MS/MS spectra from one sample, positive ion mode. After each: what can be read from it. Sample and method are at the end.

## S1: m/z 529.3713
529.3726	48	C25H49N6O6+ precursor
486.1895	4
427.2545	4	C20H35N4O6+
369.2513	42
351.2414	10	C20H33NO4+•
345.2513	56
321.8519	4
303.2408	49
288.9656	4
287.2477	5	C19H31N2+
274.7252	4
267.1352	14
243.1348	5
235.0989	4
227.1634	5	C13H23O3+
227.1399	100	C11H19N2O3+
201.1242	17	C9H17N2O3+
185.1290	72	C9H17N2O2+
183.1120	4	C9H15N2O2+
171.0765	4
168.1023	37	C9H14NO2+
167.1177	13	C9H15N2O+
145.1335	16	C7H17N2O+
128.1071	22	C7H14NO+
100.0393	18	C4H6NO2+
86.0963	34	C5H12N+
84.0807	15	C5H10N+
72.0445	4
-> C25H49N6O6+; most likely C25H48N6O6 as [M+H]+. No structure assigned. tR 2.8 min.
Structure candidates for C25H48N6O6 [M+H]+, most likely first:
- CC(=O)NCCCCCNC(=O)CCC(=O)NCCCCCNC(=O)CCC(=O)N(O)CCCCCN (in silico), p=5%
- CC(=O)NCCCCCNC(=O)CCC(=O)N(O)CCCCCNC(=O)CCC(=O)NCCCCCN (in silico), p=4%
- CC(=O)NCCCCCNC(=O)CCC(=O)NCCCCCNC(=O)CCC(=O)NCCCCCNO, p=3%
- not listed, p=88%

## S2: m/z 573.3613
573.3633	33	C26H49N6O8+ precursor
555.3500	9	C26H47N6O7+
401.2437	10	C23H33N2O4+
355.2356	24
319.2336	10	C14H31N4O4+
313.0415	11	C10H9N4O8+
283.1301	12
255.1342	10	C12H19N2O4+
254.1495	12	C12H20N3O3+
241.0563	19	C8H9N4O5+
237.1233	17	C12H17N2O3+
213.1238	28	C10H17N2O3+
201.1240	65	C9H17N2O3+
185.1288	19	C9H17N2O2+
184.0964	10	C9H14NO3+
183.1135	11	C9H15N2O2+
168.1023	92	C9H14NO2+
166.0865	21	C9H12NO2+
165.1014	10	C9H13N2O+
156.1021	12	C8H14NO2+
154.0863	10	C8H12NO2+
138.0916	12	C8H12NO+
137.1077	17	C8H13N2+
102.0912	26	C5H12NO+
100.0756	9	C5H10NO+
100.0392	29	C4H6NO2+
86.0964	25	C5H12N+
84.0807	100	C5H10N+
-> C26H49N6O8+; most likely C26H48N6O8 as [M+H]+. No structure assigned. Likely class: Macrolactams. tR 2.8 min.

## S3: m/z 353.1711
353.1703	89	C17H25N2O6+ precursor
335.1600	15	C17H23N2O5+
240.1046	1
219.1129	44	C12H15N2O2+
201.1022	100	C12H13N2O+
183.0847	1
182.0810	1
173.1077	2
159.0917	14	C10H11N2+
137.0790	2
136.0757	3
99.0440	2
87.0998	5
86.0964	16	C5H12N+
71.0491	2
70.0650	2
69.0698	1
69.0335	6	C4H5O+
61.0285	1
-> C17H25N2O6+; most likely C17H24N2O6 as [M+H]+. No structure assigned. tR 2.8 min.

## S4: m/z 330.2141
330.2142	11	C14H28N5O4+ precursor
229.1553	13	C11H21N2O3+
217.1299	100	C8H17N4O3+
200.1034	6	C8H14N3O3+
199.1190	7	C8H15N4O2+
187.1442	7
182.0926	5
175.1195	3	C6H15N4O2+
171.1129	7	C8H15N2O2+
158.0809	10	C7H12NO3+
157.0971	14	C7H13N2O2+
154.0975	4	C7H12N3O+
140.0817	4
139.0865	3	C7H11N2O+
132.1017	12	C6H14NO2+
116.0704	12	C5H10NO2+
115.0864	22	C5H11N2O+
113.0708	5	C5H9N2O+
112.0867	14	C5H10N3+
112.0756	4	C6H10NO+
95.0602	16
86.0962	36	C5H12N+
84.0806	3	C5H10N+
74.0598	7
72.0806	3	C4H10N+
71.0489	5
70.0649	77	C4H8N+
60.0442	12
-> Level 3: related to the [M+H]+ ion of isoleucylarginine, CCC(C)C(N)C(=O)NC(CCCN=C(N)N)C(=O)O, with +C2H2O (+42.0106 Da). That gives C14H27N5O4 ([M+H]+). The scaffold is a hypothesis. tR 2.8 min.

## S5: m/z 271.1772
271.1777	15	C12H23N4O3+ precursor
254.1521	2
228.1716	6	C11H22N3O2+
225.1714	5	C11H21N4O+
208.1453	3
201.1137	2
182.1656	2
158.0925	4	C6H12N3O2+
140.0824	2
126.0549	2
115.0864	2
112.0869	38	C5H10N3+
112.0760	6	C6H10NO+
98.0966	2
98.0598	3
97.0760	5	C5H9N2+
95.0598	1
86.0963	6	C5H12N+
85.0760	1
84.0808	9	C5H10N+
72.0807	4
71.0490	4	C4H7O+
70.0650	100	C4H8N+
69.0697	3
-> C12H23N4O3+; most likely C12H22N4O3 as [M+H]+. No structure assigned. Likely class: Carboxylic acids and derivatives. tR 2.8 min.

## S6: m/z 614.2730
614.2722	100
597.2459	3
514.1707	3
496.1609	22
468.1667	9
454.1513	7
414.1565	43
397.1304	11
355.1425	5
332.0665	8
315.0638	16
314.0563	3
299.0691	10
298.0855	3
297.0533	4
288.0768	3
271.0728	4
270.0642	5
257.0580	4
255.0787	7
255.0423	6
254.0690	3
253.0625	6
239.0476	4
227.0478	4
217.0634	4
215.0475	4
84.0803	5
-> Unknown. tR 2.8 min.

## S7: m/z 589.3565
589.3621	16	C26H49N6O9+ precursor
553.3334	12	C26H45N6O7+
454.2670	8	C21H36N5O6+
369.2173	12
319.2376	46	C19H31N2O2+
313.2257	9
283.1303	13	C14H15N6O+
271.1327	26	C17H19O3+
253.1207	59	C13H13N6+
235.1100	16	C15H13N3+•
213.1249	13
201.1252	100	C12H15N3+•
195.1150	18
185.1298	12
183.1142	12
172.0974	9	C8H14NO3+
168.1036	25
166.0870	13	C9H12NO2+
165.1041	8
156.1035	29
154.0875	95
138.0925	10
136.0768	17
102.0921	26	C5H12NO+
100.0762	8	C5H10NO+
100.0399	27	C4H6NO2+
86.0969	10	C5H12N+
84.0813	90	C5H10N+
-> The ion is C26H49N6O9+. tR 2.8 min.

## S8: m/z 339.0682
293.0634	2
251.0516	2
190.0357	3
178.0535	37	C6H12NO3S+
176.0378	100	C6H10NO3S+
162.0221	65	C5H8NO3S+
160.0429	15	C6H10NO2S+
158.0269	8	C6H8NO2S+
151.9837	2
144.1020	4	C7H14NO2+
144.0653	2
143.0161	8	C6H7O2S+
134.0632	5	C5H12NOS+
134.0093	2
132.0477	22	C5H10NOS+
120.9953	6	C3H5O3S+
120.0113	4
117.0367	2
116.0164	11	C4H6NOS+
100.0755	2
86.0963	2
84.0806	10	C5H10N+
83.0128	2
77.0054	43	C2H5OS+
74.0236	2
74.0058	6	C2H4NS+
70.0650	3
69.0697	2
-> C11H19N2O6S2+; most likely C11H18N2O6S2 as [M+H]+. No structure assigned. tR 2.8 min.

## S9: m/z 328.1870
215.1393	1
215.1033	10	C9H15N2O4+
213.1604	2
213.1239	3
195.1133	9	C10H15N2O2+
185.1651	15	C10H21N2O+
185.1287	8	C9H17N2O2+
173.0923	29	C7H13N2O3+
168.1017	1
167.1182	9	C9H15N2O+
157.1334	3
139.1230	30	C8H15N2+
129.0658	4
128.1069	83	C7H14NO+
127.0863	3
116.0705	100	C5H10NO2+
110.0962	5	C7H12N+
102.0909	1
100.1120	1
86.0962	59	C5H12N+
84.0805	2
83.0602	13	C4H7N2+
72.0806	18	C4H10N+
72.0442	11	C3H6NO+
70.0649	32	C4H8N+
69.0697	3
68.0492	1
-> C15H26N3O5+; most likely C15H25N3O5 as [M+H]+. No structure assigned. tR 2.8 min.

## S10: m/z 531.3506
531.3538	18	C24H47N6O7+ precursor
454.0310	1
413.2421	3
385.2467	10
347.2301	11	C15H31N4O5+
331.2337	3
319.2355	17
303.2393	2
283.1309	4	C14H15N6O+
267.1351	7
229.1196	3
213.1237	100	C10H17N2O3+
213.0896	2
201.1235	53	C9H17N2O3+
185.1284	37	C9H17N2O2+
183.1128	3
168.1017	14	C9H14NO2+
167.1179	2
165.1023	4	C9H13N2O+
154.0861	4
147.1128	1
144.0803	2
114.0909	12	C6H12NO+
102.0911	5	C5H12NO+
100.0389	10	C4H6NO2+
86.0960	10	C5H12N+
84.0803	15	C5H10N+
72.0804	1
-> C24H47N6O7+; most likely C24H46N6O7 as [M+H]+. No structure assigned. Likely class: Fatty Acyls. tR 2.9 min.

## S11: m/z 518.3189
320.2384	29
319.2360	23
302.1442	9
277.0426	4
263.9458	4
202.1275	33
201.1240	60	C9H17N2O3+
201.0958	53
200.0925	100
185.1297	4
183.1122	5	C9H15N2O2+
183.0849	13
182.0816	20	C9H12NO3+
155.0898	6
154.0866	18	C8H12NO2+
119.1180	5	C5H15N2O+
102.0914	16	C5H12NO+
101.0792	12
100.0757	42	C5H10NO+
100.0393	11	C4H6NO2+
86.0965	7	C5H12N+
85.0840	5
84.0808	25	C5H10N+
84.0449	4
-> C23H44N5O8+; most likely C23H43N5O8 as [M+H]+. No structure assigned. tR 2.9 min.
Structure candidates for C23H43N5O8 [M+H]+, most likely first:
- NCCCCCN(O)C(=O)CCC(=O)NCCCCCN(O)C(=O)CCC(=O)NCCCCC(=O)O (in silico), p=9%
- CC(C)C(NC(=O)CCC(=O)N(O)CCCCCNC(=O)CCC(=O)N(O)CCCCCN)C(=O)O (in silico), p=8%
- not listed, p=83%

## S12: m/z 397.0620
369.0668	3
325.0772	3
323.0610	24	C11H15O11+
307.0655	4
297.0818	58	C10H17O10+
281.0870	8	C10H17O9+
279.0713	100	C10H15O9+
265.0554	5	C9H13O9+
263.0760	5	C10H15O8+
261.0604	7	C10H13O8+
253.0918	93
237.0597	3
235.0812	17	C9H15O7+
229.0190	6	C5H9O10+
213.1233	4
213.0239	4
211.0451	6	C6H11O8+
211.0084	85	C5H7O9+
209.0289	3
195.0134	3
185.0290	45	C4H9O8+
183.0134	10	C4H7O8+
176.0380	3
167.0186	6	C4H7O7+
142.9820	5	CH3O8+
116.9662	9
98.9557	4
70.0652	4
-> Formula only (level 4): ion C13H17O14+; adduct uncertain. tR 2.9 min.

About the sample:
Sample origin: Streptomyces coelicolor
Mass spectrometer: Orbitrap ID-X
Preparation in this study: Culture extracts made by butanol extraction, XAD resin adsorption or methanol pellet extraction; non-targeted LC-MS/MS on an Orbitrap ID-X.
Sample: extract: butanol; method: Orbitrap ID-X LC-MS/MS
Dataset: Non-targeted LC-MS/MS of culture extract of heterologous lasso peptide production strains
